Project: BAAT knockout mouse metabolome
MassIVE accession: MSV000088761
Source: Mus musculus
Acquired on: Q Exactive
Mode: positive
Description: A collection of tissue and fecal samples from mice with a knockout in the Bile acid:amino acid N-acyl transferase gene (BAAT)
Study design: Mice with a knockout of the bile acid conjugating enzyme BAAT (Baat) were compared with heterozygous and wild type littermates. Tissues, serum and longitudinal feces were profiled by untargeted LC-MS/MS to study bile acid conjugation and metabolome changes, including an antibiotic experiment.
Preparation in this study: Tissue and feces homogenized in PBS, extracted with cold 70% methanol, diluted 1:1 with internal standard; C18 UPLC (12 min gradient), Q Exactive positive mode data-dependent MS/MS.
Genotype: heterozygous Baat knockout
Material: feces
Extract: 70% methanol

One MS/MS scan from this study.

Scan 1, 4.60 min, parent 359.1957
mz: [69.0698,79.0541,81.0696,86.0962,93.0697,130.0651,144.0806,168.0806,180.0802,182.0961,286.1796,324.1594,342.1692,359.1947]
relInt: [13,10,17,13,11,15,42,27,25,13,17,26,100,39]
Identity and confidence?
Ion C20H27N2O4+, likely [M+H]+ of C20H26N2O4; structure open.
Candidates for C20H26N2O4 [M+H]+, with the chance of each: O=C(O)CCCCCCCC1NC(C(=O)O)Cc2c1[nH]c1ccccc21 (in silico), p=19% | something else, p=81%
Peak assignments: 69.0698 = C5H9+ | 79.0541 = C6H7+ | 81.0696 = C6H9+ | 86.0962 = C5H12N+ | 93.0697 = C7H9+ | 130.0651 = C9H8N+ | 144.0806 = C10H10N+ | 168.0806 = C12H10N+ | 180.0802 = C13H10N+ | 182.0961 = C13H12N+ | 286.1796 = C18H24NO2+ (loss of C2H3NO2) | 324.1594 = C20H22NO3+ (loss of H2O + NH3) | 342.1692 = C20H24NO4+ (loss of NH3) | 359.1947 = precursor
